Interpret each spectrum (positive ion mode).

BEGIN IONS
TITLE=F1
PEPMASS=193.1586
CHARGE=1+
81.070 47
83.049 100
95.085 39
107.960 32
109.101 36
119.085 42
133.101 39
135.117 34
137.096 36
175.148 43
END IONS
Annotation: The ion is C13H21O+. tR 6.4 min.
Peaks:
175.148: C13H19+ (loss of H2O)
137.096: C9H13O+ (loss of C4H8)
135.117: C10H15+ (loss of C3H6O)
133.101: C10H13+ (loss of C3H8O)
119.085: C9H11+ (loss of C4H10O)
109.101: C8H13+ (loss of C5H8O)
95.085: C7H11+ (loss of C6H10O)
83.049: C5H7O+
81.070: C6H9+

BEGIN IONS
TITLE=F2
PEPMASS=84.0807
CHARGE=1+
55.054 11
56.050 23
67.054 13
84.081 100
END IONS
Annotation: The ion is C5H10N+. tR 6.4 min.
Possible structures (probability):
Prolinol, OCC1CCCN1 as [M+H-H2O]+, p=7%
piperidin-3-ol, OC1CCCNC1 as [M+H-H2O]+, p=7%
Tetrahydropyridine, C1=CNCCC1 as [M+H]+, p=5%
none of these, p=81%
Peaks:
84.081: precursor
67.054: C5H7+ (loss of NH3)
56.050: C3H6N+ (loss of C2H4)
55.054: C4H7+ (loss of CH3N)

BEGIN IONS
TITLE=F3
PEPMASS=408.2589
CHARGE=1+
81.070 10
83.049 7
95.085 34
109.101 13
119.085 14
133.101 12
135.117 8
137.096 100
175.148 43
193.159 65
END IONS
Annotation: Likely formula C19H34O8 ([M+NH4]+, ion C19H38NO8+). tR 6.5 min.
Peaks:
193.159: C13H21O+
175.148: C13H19+
137.096: C9H13O+
135.117: C10H15+
133.101: C10H13+
119.085: C9H11+
109.101: C8H13+
95.085: C7H11+
83.049: C5H7O+
81.070: C6H9+

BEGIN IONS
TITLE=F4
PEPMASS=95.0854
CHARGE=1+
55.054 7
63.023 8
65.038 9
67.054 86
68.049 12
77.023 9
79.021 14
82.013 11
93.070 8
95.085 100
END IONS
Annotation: The ion is C7H11+. tR 6.5 min.
Peaks:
95.085: precursor
67.054: C5H7+ (loss of C2H4)
65.038: C5H5+ (loss of C2H6)
55.054: C4H7+ (loss of C3H4)

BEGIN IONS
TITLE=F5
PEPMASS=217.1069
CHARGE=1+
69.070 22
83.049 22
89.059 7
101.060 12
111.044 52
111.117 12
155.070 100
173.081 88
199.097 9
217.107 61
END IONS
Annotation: The ion is C10H17O5+. tR 6.5 min.
Peaks:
217.107: precursor
199.097: C10H15O4+ (loss of H2O)
173.081: C8H13O4+ (loss of C2H4O)
155.070: C8H11O3+ (loss of C2H6O2)
111.117: C8H15+
111.044: C6H7O2+
101.060: C5H9O2+
89.059: C4H9O2+
83.049: C5H7O+
69.070: C5H9+

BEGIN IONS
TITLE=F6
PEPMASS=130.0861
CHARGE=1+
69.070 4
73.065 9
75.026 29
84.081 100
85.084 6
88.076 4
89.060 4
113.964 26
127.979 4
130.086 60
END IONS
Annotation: Likely formula C6H11NO2 ([M+H]+, ion C6H12NO2+). tR 6.6 min.
Peaks:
130.086: precursor
89.060: C4H9O2+ (loss of C2H3N)
88.076: C4H10NO+ (loss of C2H2O)
84.081: C5H10N+ (loss of CH2O2)
73.065: C4H9O+ (loss of C2H3NO)

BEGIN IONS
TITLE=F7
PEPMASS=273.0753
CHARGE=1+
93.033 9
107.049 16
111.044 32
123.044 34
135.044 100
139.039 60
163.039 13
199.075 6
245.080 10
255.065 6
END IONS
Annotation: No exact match. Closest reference: Dihydrodaidzein, O=C1c2ccc(O)cc2OCC1c1ccc(O)cc1 ([M+H]+ 257.0808), shifted by +15.9949 (+O). Ion C15H13O5+, neutral C15H12O5. Reads as an extra oxygen (hydroxylated or oxidized form). The formula is firmer than the structure. tR 6.6 min.
Peaks:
255.065: C15H11O4+ (loss of H2O)
245.080: C14H13O4+ (loss of CO)
199.075: C13H11O2+ (loss of C2H2O3)
163.039: C9H7O3+
139.039: C7H7O3+
135.044: C8H7O2+
123.044: C7H7O2+
111.044: C6H7O2+
107.049: C7H7O+
93.033: C6H5O+

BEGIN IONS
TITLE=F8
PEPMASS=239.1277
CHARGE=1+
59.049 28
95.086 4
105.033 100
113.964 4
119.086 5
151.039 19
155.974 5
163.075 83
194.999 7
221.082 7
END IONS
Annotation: Likely formula C13H18O4 ([M+H]+, ion C13H19O4+). tR 6.6 min.
Possible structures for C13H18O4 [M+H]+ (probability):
2-[2-(2-methoxyethoxy)ethoxy]-1-phenylethanone, COCCOCCOCC(=O)c1ccccc1, p=14%
1-(2-hydroxypropoxy)propan-2-yl benzoate, CC(O)COCC(C)OC(=O)c1ccccc1, p=9%
none of these, p=77%
Peaks:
163.075: C10H11O2+ (loss of C3H8O2)
151.039: C8H7O3+ (loss of C5H12O)
119.086: C9H11+
105.033: C7H5O+
95.086: C7H11+
59.049: C3H7O+

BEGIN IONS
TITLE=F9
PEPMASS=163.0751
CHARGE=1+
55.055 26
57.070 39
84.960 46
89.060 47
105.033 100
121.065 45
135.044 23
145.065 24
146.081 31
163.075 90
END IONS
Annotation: The ion is C10H11O2+. May be an in-source fragment. tR 6.6 min.
Peaks:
163.075: precursor
145.065: C10H9O+ (loss of H2O)
135.044: C8H7O2+ (loss of C2H4)
121.065: C8H9O+ (loss of C2H2O)
105.033: C7H5O+ (loss of C3H6O)
55.055: C4H7+

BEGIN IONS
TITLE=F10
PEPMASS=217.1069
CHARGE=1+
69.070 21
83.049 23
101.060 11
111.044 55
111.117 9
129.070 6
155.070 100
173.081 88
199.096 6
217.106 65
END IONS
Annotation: The ion is C10H17O5+. tR 6.7 min.
Peaks:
217.106: precursor
199.096: C10H15O4+ (loss of H2O)
173.081: C8H13O4+ (loss of C2H4O)
155.070: C8H11O3+ (loss of C2H6O2)
111.117: C8H15+
111.044: C6H7O2+
101.060: C5H9O2+
83.049: C5H7O+
69.070: C5H9+

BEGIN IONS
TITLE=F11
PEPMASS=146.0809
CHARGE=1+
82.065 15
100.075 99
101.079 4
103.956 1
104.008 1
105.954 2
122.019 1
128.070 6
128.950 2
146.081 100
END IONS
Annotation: The ion is C6H12NO3+. Class: Carboxylic acids and derivatives. tR 6.7 min.
Peaks:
146.081: precursor
128.070: C6H10NO2+ (loss of H2O)
100.075: C5H10NO+ (loss of CH2O2)
82.065: C5H8N+ (loss of CH2O2 + H2O)

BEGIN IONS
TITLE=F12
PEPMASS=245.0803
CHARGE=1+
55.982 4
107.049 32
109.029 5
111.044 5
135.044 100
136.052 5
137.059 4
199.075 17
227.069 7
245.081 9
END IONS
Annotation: Putatively piceatannol (C14H12O4, [M+H]+): c1(C=Cc2ccc(O)c(O)c2)cc(O)cc(O)c1. Compound class: Phenylpropanoids and polyketides > Stilbenes. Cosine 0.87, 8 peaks. tR 6.7 min.
Peaks:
245.081: precursor
227.069: C14H11O3+ (loss of H2O)
199.075: C13H11O2+ (loss of CH2O2)
137.059: C8H9O2+
135.044: C8H7O2+
111.044: C6H7O2+
109.029: C6H5O2+
107.049: C7H7O+

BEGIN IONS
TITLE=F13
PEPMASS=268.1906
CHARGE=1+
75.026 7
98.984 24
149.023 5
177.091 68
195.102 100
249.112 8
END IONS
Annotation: The ion is C15H26NO3+. tR 6.7 min.
Peaks:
195.102: C11H15O3+ (loss of C4H11N)

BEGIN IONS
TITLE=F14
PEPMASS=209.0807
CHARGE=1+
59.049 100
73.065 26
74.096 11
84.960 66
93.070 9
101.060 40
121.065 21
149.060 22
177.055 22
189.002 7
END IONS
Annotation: The ion is C11H13O4+. tR 6.7 min.
Peaks:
177.055: C10H9O3+ (loss of CH4O)
149.060: C9H9O2+ (loss of C2H4O2)
121.065: C8H9O+ (loss of C3H4O3)
101.060: C5H9O2+
93.070: C7H9+
73.065: C4H9O+
59.049: C3H7O+

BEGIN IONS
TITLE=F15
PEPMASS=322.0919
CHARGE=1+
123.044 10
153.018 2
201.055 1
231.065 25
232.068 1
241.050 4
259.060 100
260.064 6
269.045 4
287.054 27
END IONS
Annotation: The ion is C15H16NO7+. tR 6.8 min.
Peaks:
287.054: C15H11O6+ (loss of H2O + NH3)
259.060: C14H11O5+ (loss of CH5NO2)
241.050: C14H9O4+ (loss of CH7NO3)
231.065: C13H11O4+ (loss of C2H5NO3)
123.044: C7H7O2+

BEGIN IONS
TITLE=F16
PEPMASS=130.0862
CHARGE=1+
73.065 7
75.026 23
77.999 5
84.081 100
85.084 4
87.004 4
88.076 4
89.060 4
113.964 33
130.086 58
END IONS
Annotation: Likely formula C6H11NO2 ([M+H]+, ion C6H12NO2+). tR 6.8 min.
Possible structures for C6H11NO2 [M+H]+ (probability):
Pipecolic acid, O=C(O)C1CCCCN1, p=11%
cycloleucine, NC1(C(=O)O)CCCC1, p=4%
none of these, p=85%
Peaks:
130.086: precursor
84.081: C5H10N+ (loss of CH2O2)
73.065: C4H9O+ (loss of C2H3NO)

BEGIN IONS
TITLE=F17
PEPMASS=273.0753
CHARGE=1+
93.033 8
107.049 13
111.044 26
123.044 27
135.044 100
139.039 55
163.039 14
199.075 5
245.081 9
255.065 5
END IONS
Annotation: Level 3: related to the [M+H]+ ion of Dihydrodaidzein, O=C1c2ccc(O)cc2OCC1c1ccc(O)cc1, with +O (+15.9949 Da). That gives C15H12O5 ([M+H]+). Most simply an extra oxygen (hydroxylated or oxidized form), position undetermined. The formula is firmer than the structure. tR 6.8 min.
Peaks:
255.065: C15H11O4+ (loss of H2O)
245.081: C14H13O4+ (loss of CO)
199.075: C13H11O2+ (loss of C2H2O3)
163.039: C9H7O3+
139.039: C7H7O3+
135.044: C8H7O2+
123.044: C7H7O2+
111.044: C6H7O2+
107.049: C7H7O+
93.033: C6H5O+

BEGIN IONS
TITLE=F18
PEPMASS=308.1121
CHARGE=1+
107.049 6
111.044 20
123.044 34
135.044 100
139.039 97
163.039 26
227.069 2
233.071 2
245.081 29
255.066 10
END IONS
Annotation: Likely formula C15H14O6 ([M+NH4]+, ion C15H18NO6+). tR 6.8 min.
Possible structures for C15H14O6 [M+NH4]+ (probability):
O=C(O)C(Cc1ccc(O)c(O)c1)c1ccc(O)c(O)c1 (in silico), p=12%
3,4,2',4',alpha-Pentahydroxydihydrochalcone, O=C(c1ccc(O)cc1O)C(O)Cc1ccc(O)c(O)c1, p=3%
2-(3,4-dihydroxyphenyl)-3,4-dihydro-2H-chromene-3,4,8-triol, Oc1ccc(C2Oc3c(O)cccc3C(O)C2O)cc1O, p=3%
none of these, p=82%
Peaks:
245.081: C14H13O4+ (loss of CH5NO2)
163.039: C9H7O3+
139.039: C7H7O3+
135.044: C8H7O2+
123.044: C7H7O2+
111.044: C6H7O2+
107.049: C7H7O+

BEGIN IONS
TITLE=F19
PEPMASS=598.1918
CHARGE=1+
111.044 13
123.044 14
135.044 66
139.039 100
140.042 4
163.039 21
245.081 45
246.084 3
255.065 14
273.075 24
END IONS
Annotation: Likely formula C30H28O12 ([M+NH4]+, ion C30H32NO12+). tR 6.8 min.
Peaks:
273.075: C15H13O5+
255.065: C15H11O4+
245.081: C14H13O4+
163.039: C9H7O3+
139.039: C7H7O3+
135.044: C8H7O2+
123.044: C7H7O2+
111.044: C6H7O2+

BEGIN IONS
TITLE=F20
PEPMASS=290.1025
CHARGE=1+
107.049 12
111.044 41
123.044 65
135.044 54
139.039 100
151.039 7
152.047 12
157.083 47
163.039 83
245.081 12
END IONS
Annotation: The ion is C15H16NO5+. tR 6.8 min.
Peaks:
245.081: C14H13O4+ (loss of CH3NO)
163.039: C9H7O3+
152.047: C8H8O3+•
151.039: C8H7O3+
139.039: C7H7O3+
135.044: C8H7O2+
123.044: C7H7O2+
111.044: C6H7O2+
107.049: C7H7O+

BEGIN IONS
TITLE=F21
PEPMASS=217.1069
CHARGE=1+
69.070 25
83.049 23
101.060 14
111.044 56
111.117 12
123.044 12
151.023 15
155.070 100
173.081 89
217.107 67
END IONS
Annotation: The ion is C10H17O5+. tR 6.8 min.
Peaks:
217.107: precursor
173.081: C8H13O4+ (loss of C2H4O)
155.070: C8H11O3+ (loss of C2H6O2)
123.044: C7H7O2+ (loss of C3H10O3)
111.117: C8H15+
111.044: C6H7O2+
101.060: C5H9O2+
83.049: C5H7O+
69.070: C5H9+

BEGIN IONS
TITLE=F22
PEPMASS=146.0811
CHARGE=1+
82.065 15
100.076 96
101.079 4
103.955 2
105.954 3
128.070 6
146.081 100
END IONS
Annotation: Likely formula C6H11NO3 ([M+H]+, ion C6H12NO3+). Class: Carboxylic acids and derivatives. tR 6.9 min.
Possible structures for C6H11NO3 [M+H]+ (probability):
CN1CC(O)CC1C(=O)O, p=16%
O=C(O)C1CCC(O)CN1, p=9%
none of these, p=75%
Peaks:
146.081: precursor
128.070: C6H10NO2+ (loss of H2O)
100.076: C5H10NO+ (loss of CH2O2)
82.065: C5H8N+ (loss of CH2O2 + H2O)

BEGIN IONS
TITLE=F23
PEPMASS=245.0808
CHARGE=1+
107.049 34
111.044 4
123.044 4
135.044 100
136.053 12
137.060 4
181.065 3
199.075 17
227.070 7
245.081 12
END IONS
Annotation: [M+H]+, C14H12O4, Oc1cc(O)cc(C=Cc2ccc(O)c(O)c2)c1, piceatannol [level 2]. Class: Stilbenes. Co-elutes with F19, which gives this ion as a fragment: possibly formed in the source. tR 6.9 min.
Peaks:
245.081: precursor
227.070: C14H11O3+ (loss of H2O)
199.075: C13H11O2+ (loss of CH2O2)
181.065: C13H9O+ (loss of CH2O2 + H2O)
137.060: C8H9O2+
136.053: C8H8O2+•
135.044: C8H7O2+
123.044: C7H7O2+
111.044: C6H7O2+
107.049: C7H7O+

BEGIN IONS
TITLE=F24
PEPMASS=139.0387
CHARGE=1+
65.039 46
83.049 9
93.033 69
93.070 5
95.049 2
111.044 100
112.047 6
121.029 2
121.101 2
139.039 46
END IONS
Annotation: The ion is C7H7O3+. tR 6.9 min.
Peaks:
139.039: precursor
111.044: C6H7O2+ (loss of CO)
93.033: C6H5O+ (loss of CH2O2)
83.049: C5H7O+ (loss of C2O2)
65.039: C5H5+ (loss of C2H2O3)

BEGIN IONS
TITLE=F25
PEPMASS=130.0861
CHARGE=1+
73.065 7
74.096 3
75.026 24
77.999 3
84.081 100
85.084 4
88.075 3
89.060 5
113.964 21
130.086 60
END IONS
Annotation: Likely formula C6H11NO2 ([M+H]+, ion C6H12NO2+). tR 7.0 min.
Peaks:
130.086: precursor
89.060: C4H9O2+ (loss of C2H3N)
84.081: C5H10N+ (loss of CH2O2)
73.065: C4H9O+ (loss of C2H3NO)

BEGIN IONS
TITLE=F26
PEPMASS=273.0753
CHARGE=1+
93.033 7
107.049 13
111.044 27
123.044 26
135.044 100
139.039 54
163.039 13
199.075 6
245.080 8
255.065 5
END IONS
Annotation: Level 3: related to the [M+H]+ ion of Dihydrodaidzein, O=C1c2ccc(O)cc2OCC1c1ccc(O)cc1, with +O (+15.9949 Da). Ion C15H13O5+, neutral C15H12O5. Most simply an extra oxygen (hydroxylated or oxidized form), position undetermined. The scaffold is a hypothesis. tR 7.0 min.
Peaks:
255.065: C15H11O4+ (loss of H2O)
245.080: C14H13O4+ (loss of CO)
199.075: C13H11O2+ (loss of C2H2O3)
163.039: C9H7O3+
139.039: C7H7O3+
135.044: C8H7O2+
123.044: C7H7O2+
111.044: C6H7O2+
107.049: C7H7O+
93.033: C6H5O+

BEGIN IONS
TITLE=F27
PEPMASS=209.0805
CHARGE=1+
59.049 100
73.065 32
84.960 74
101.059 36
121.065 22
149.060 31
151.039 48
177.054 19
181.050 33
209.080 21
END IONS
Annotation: The ion is C11H13O4+. tR 7.0 min.
Possible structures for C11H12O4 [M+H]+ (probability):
Sinapaldehyde, COc1cc(C=CC=O)cc(OC)c1O, p=19%
Methyl ferulate, COC(=O)C=Cc1ccc(O)c(OC)c1, p=6%
none of these, p=75%
Peaks:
209.080: precursor
181.050: C9H9O4+ (loss of C2H4)
177.054: C10H9O3+ (loss of CH4O)
151.039: C8H7O3+ (loss of C3H6O)
149.060: C9H9O2+ (loss of C2H4O2)
121.065: C8H9O+ (loss of C3H4O3)
101.059: C5H9O2+
73.065: C4H9O+
59.049: C3H7O+

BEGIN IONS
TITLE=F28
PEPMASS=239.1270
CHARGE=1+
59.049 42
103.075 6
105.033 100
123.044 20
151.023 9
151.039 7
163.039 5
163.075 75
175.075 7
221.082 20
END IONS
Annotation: Likely formula C13H18O4 ([M+H]+, ion C13H19O4+). tR 7.0 min.
Possible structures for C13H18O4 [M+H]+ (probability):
2-[2-(2-methoxyethoxy)ethoxy]-1-phenylethanone, COCCOCCOCC(=O)c1ccccc1, p=14%
1-(2-hydroxypropoxy)propan-2-yl benzoate, CC(O)COCC(C)OC(=O)c1ccccc1, p=9%
none of these, p=77%
Peaks:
175.075: C11H11O2+ (loss of C2H8O2)
163.075: C10H11O2+ (loss of C3H8O2)
151.039: C8H7O3+ (loss of C5H12O)
123.044: C7H7O2+
105.033: C7H5O+
103.075: C5H11O2+
59.049: C3H7O+

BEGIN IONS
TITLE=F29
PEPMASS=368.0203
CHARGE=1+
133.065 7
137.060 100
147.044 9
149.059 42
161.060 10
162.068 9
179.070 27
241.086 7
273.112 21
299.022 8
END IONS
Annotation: Unassigned. tR 7.0 min.

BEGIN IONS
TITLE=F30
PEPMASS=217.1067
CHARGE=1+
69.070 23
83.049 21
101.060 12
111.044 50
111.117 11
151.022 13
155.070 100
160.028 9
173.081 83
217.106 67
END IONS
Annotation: The ion is C10H17O5+. tR 7.0 min.
Peaks:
217.106: precursor
173.081: C8H13O4+ (loss of C2H4O)
155.070: C8H11O3+ (loss of C2H6O2)
111.117: C8H15+
111.044: C6H7O2+
101.060: C5H9O2+
83.049: C5H7O+
69.070: C5H9+

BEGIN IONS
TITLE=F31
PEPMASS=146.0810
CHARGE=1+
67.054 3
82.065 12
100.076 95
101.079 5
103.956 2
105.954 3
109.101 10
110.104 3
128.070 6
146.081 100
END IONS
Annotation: Likely formula C6H11NO3 ([M+H]+, ion C6H12NO3+). Class: Carboxylic acids and derivatives. tR 7.0 min.
Possible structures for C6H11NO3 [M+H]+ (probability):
CN1CC(O)CC1C(=O)O, p=15%
O=C(O)C1CCC(O)CN1, p=9%
none of these, p=76%
Peaks:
146.081: precursor
128.070: C6H10NO2+ (loss of H2O)
100.076: C5H10NO+ (loss of CH2O2)
82.065: C5H8N+ (loss of CH2O2 + H2O)

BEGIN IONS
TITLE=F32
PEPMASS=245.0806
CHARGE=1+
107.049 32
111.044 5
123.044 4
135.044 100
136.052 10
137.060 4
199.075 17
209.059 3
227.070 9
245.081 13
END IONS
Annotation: Neutral formula C14H12O4 ([M+H]+); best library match piceatannol, SMILES Oc1cc(O)cc(C=Cc2ccc(O)c(O)c2)c1. Class: Phenylpropanoids and polyketides > Stilbenes. tR 7.1 min.
Peaks:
245.081: precursor
227.070: C14H11O3+ (loss of H2O)
209.059: C14H9O2+ (loss of 2 H2O)
199.075: C13H11O2+ (loss of CH2O2)
137.060: C8H9O2+
136.052: C8H8O2+•
135.044: C8H7O2+
123.044: C7H7O2+
111.044: C6H7O2+
107.049: C7H7O+

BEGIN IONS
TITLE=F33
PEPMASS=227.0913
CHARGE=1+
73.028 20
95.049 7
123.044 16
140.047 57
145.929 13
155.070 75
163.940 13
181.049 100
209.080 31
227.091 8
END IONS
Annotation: Likely formula C11H14O5 ([M+H]+, ion C11H15O5+). Class: Organooxygen compounds. tR 7.1 min.
Possible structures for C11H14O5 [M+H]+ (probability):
COc1cc(C(=O)CCO)cc(OC)c1O, p=48%
none of these, p=52%
Peaks:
227.091: precursor
209.080: C11H13O4+ (loss of H2O)
181.049: C9H9O4+ (loss of C2H6O)
155.070: C8H11O3+ (loss of C3H4O2)
140.047: C7H8O3+•
123.044: C7H7O2+
95.049: C6H7O+
73.028: C3H5O2+

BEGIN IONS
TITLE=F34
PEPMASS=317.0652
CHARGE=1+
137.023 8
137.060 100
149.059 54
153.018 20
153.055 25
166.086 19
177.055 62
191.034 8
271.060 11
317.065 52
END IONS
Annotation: The ion is C16H13O7+. tR 7.1 min.
Peaks:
317.065: precursor
271.060: C15H11O5+ (loss of CH2O2)
191.034: C10H7O4+
177.055: C10H9O3+
153.055: C8H9O3+
153.018: C7H5O4+
149.059: C9H9O2+
137.060: C8H9O2+
137.023: C7H5O3+

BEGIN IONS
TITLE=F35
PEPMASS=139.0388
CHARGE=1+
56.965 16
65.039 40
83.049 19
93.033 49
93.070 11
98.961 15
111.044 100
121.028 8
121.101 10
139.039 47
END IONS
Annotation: The ion is C7H7O3+. May be an in-source fragment. tR 7.1 min.
Peaks:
139.039: precursor
121.028: C7H5O2+ (loss of H2O)
111.044: C6H7O2+ (loss of CO)
93.033: C6H5O+ (loss of CH2O2)
83.049: C5H7O+ (loss of C2O2)
65.039: C5H5+ (loss of C2H2O3)

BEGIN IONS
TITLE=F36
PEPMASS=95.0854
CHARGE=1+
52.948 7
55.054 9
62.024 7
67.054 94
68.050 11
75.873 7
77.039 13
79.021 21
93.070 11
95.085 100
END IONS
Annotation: The ion is C7H11+. May be an in-source fragment. tR 7.1 min.
Peaks:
95.085: precursor
67.054: C5H7+ (loss of C2H4)
55.054: C4H7+ (loss of C3H4)

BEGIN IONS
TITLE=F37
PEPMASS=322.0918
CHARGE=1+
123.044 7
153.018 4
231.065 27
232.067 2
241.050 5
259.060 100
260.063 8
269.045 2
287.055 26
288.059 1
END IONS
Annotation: The ion is C15H16NO7+. tR 7.1 min.
Peaks:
287.055: C15H11O6+ (loss of H2O + NH3)
259.060: C14H11O5+ (loss of CH5NO2)
241.050: C14H9O4+ (loss of CH7NO3)
231.065: C13H11O4+ (loss of C2H5NO3)
153.018: C7H5O4+
123.044: C7H7O2+

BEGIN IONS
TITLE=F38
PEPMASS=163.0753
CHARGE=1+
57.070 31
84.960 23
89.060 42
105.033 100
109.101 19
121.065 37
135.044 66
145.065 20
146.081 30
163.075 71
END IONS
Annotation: The ion is C10H11O2+. tR 7.1 min.
Peaks:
163.075: precursor
145.065: C10H9O+ (loss of H2O)
135.044: C8H7O2+ (loss of C2H4)
121.065: C8H9O+ (loss of C2H2O)
105.033: C7H5O+ (loss of C3H6O)

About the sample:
Organisms in the study include: Bacteria, Fungi
Instrument: Q Exactive Plus
Preparation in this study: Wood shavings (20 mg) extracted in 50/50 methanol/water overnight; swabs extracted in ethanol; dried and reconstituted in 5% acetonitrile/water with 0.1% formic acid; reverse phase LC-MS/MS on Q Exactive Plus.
Method: reverse phase LC-MS/MS, Q Exactive Plus
Material: wood shavings extract
Extract: 50% methanol soak
Project: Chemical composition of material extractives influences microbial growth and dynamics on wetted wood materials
Tags: metabolomics, built environment, wood
MassIVE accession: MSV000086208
